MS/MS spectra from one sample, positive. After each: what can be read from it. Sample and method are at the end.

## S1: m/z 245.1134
strong (>30%): 70.066 [C4H8N+] 84.045 [C4H6NO+] 113.035 [C4H5N2O2+] 134.045 [C4H8NO4+]
medium (5-30%): 74.024 [C2H4NO2+] 86.097 [C5H12N+] 88.039 [C3H6NO2+] 116.034 [C4H6NO3+] 116.071 [C5H10NO2+] 130.050 [C5H8NO3+] 132.102 [C6H14NO2+] 181.060 [C8H9N2O3+ loss of C2H8O2] 227.103 [C10H15N2O4+ loss of H2O] 245.113 [precursor]
Interpretation: C10H17N2O5+; most likely C10H16N2O5 as [M+H]+. No structure assigned. Class: Carboxylic acids and derivatives. Confidence 0.92. Eluted at 0.3 min.
Possible structures for C10H16N2O5 [M+H]+ (probability): 17% Glu-Pro, NC(CCC(=O)O)C(=O)N1CCCC1C(=O)O; 83% none of these

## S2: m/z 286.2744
strong (>30%): 268.264 [C17H34NO+ loss of H2O]
medium (5-30%): 56.050 [C3H6N+] 63.891 67.055 [C5H7+] 69.070 [C5H9+] 81.070 [C6H9+] 95.086 [C7H11+] 96.089 111.873 124.084 238.254 [C16H32N+ loss of CH4O2]
Interpretation: C17H36NO2+; most likely C17H35NO2 as [M+H]+. No structure assigned. Confidence 0.94. Eluted at 4.8 min.

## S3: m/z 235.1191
strong (>30%): 235.120 [precursor]
medium (5-30%): 70.065 [C4H8N+] 84.045 [C4H6NO+] 110.071 [C5H8N3+] 162.102 [C9H12N3+ loss of C2H3NO2]
weak (<5%): 153.888 166.061 [C7H8N3O2+ loss of C4H7N] 168.147 202.027
Interpretation: Composition C11H15N4O2+; not identified further. Class: Carboxylic acids and derivatives. Confidence 1.00. Eluted at 0.4 min.

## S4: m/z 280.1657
strong (>30%): 70.066 [C4H8N+] 115.087 [C5H11N2O+]
medium (5-30%): 120.081 [C8H10N+] 263.140 [C14H19N2O3+ loss of NH3]
weak (<5%): 67.094 112.903 132.151
Interpretation: C14H22N3O3+; most likely C14H21N3O3 as [M+H]+. No structure assigned. Class: Carboxylic acids and derivatives. Confidence 1.00. Eluted at 0.4 min.
Possible structures for C14H21N3O3 [M+H]+ (probability): 16% 2-[[(2R)-2,5-diaminopentanoyl]amino]-3-phenylpropanoic acid, NCCCC(N)C(=O)NC(Cc1ccccc1)C(=O)O (in silico); 84% none of these

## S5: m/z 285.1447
strong (>30%): 121.040 [C6H5N2O+] 139.050 [C6H7N2O2+] 267.134 [C13H19N2O4+ loss of H2O] 285.143
medium (5-30%): 69.070 [C5H9+] 71.050 [C4H7O+] 97.065 [C6H9O+] 141.975 153.041 183.954 235.109 [C12H15N2O3+ loss of CH6O2] 253.087 253.119 [C12H17N2O4+ loss of CH4O] 283.141
Interpretation: Composition C13H21N2O5+; not identified further. Confidence 0.90. Eluted at 0.5 min.

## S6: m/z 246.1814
strong (>30%): 70.065 [C4H8N+] 86.097 [C5H12N+] 115.087 [C5H11N2O+] 116.071 [C5H10NO2+] 246.183 [precursor]
medium (5-30%): 71.069 72.081 [C4H10N+] 84.081 [C5H10N+] 130.050 [C5H8NO3+] 133.097 [C5H13N2O2+] 147.113 [C6H15N2O2+ loss of C5H9NO] 169.009 183.149 [C10H19N2O+ loss of CH5NO2] 229.156 [C11H21N2O3+ loss of NH3]
Interpretation: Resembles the [M+H]+ spectrum of Lysyl-Isoleucine (CCC(C)C(NC(=O)C(N)CCCCN)C(=O)O, m/z 260.1969); the precursor differs by -CH2. (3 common, 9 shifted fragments) That gives C11H23N3O3 ([M+H]+). The scaffold is a hypothesis. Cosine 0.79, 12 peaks. Eluted at 0.3 min.

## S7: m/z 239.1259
strong (>30%): 105.034 [C7H5O+] 163.076 239.126 [precursor]
medium (5-30%): 59.050 [C3H7O+] 95.049 [C6H7O+] 95.086 [C7H11+] 107.085 [C8H11+] 109.065 [C7H9O+] 111.081 [C7H11O+] 119.086 [C9H11+] 123.081 [C8H11O+] 139.076 [C8H11O2+] 153.091 [C9H13O2+ loss of C2H7NaO2] 221.118
Interpretation: C11H20NaO4+; most likely C11H20O4 as [M+Na]+. No structure assigned. This ion alone may not settle the call. Confidence 0.92. Eluted at 4.0 min.

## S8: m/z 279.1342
strong (>30%): 70.066 [C4H8N+]
medium (5-30%): 59.978 79.101 116.071 [C5H10NO2+] 123.044 [C7H7O2+] 136.076 [C8H10NO+] 139.050 [C6H7N2O2+] 147.153 191.969 279.135 [precursor]
Interpretation: C14H19N2O4+; most likely C14H18N2O4 as [M+H]+. No structure assigned. Class: Carboxylic acids and derivatives. Confidence 0.95. Eluted at 0.5 min.
Possible structures for C14H18N2O4 [M+H]+ (probability): 46% prolyltyrosine, O=C(O)C(Cc1ccc(O)cc1)NC(=O)C1CCCN1; 54% none of these

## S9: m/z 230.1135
strong (>30%): 70.066 [C4H8N+] 86.060 [C4H8NO+] 98.060 [C5H8NO+] 115.087 [C5H11N2O+] 184.109 [C8H14N3O2+ loss of CH2O2] 194.081
medium (5-30%): 84.045 [C4H6NO+] 97.029 [C5H5O2+] 130.050 [C5H8NO3+] 140.071 [C7H10NO2+ loss of C2H6N2O2] 155.975 182.081 212.105 230.113 [precursor]
Interpretation: Composition C9H16N3O4+; not identified further. Confidence 0.96. Eluted at 0.3 min.

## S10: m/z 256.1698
strong (>30%): 112.076 [C6H10NO+] 167.086 [C13H11+ loss of C4H11NO]
medium (5-30%): 58.066 [C3H8N+] 88.076 [C4H10NO+] 123.117 [C9H15+]
weak (<5%): 71.086 72.081 81.070 [C6H9+] 86.060 99.081 114.092 165.070 210.150 238.144
Interpretation: Composition C17H22NO+; not identified further. Class: Benzene and substituted derivatives. Confidence 1.00. Eluted at 3.4 min.

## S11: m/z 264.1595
strong (>30%): 134.097 [C9H12N+] 165.091 [C10H13O2+ loss of C5H9NO] 183.102 [C10H15O3+ loss of C5H7N] 264.160 [precursor]
medium (5-30%): 82.065 [C5H8N+] 93.070 [C7H9+] 99.044 [C5H7O2+] 108.081 [C7H10N+] 123.081 [C8H11O+] 125.059 [C7H9O2+] 137.096 [C9H13O+] 146.097 [C10H12N+] 228.139 [C15H18NO+ loss of 2 H2O] 246.149 [C15H20NO2+ loss of H2O]
Interpretation: Composition C15H22NO3+; not identified further. Confidence 0.99. Eluted at 4.1 min.

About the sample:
Source: Homo sapiens
Instrument: Q Exactive
Study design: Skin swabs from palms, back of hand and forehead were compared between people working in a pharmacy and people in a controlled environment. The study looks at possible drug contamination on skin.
Sample metadata: material: skin swab
Dataset: Pharm vs Control Skin study
Keywords: Skin, Metabolomics, Drugs
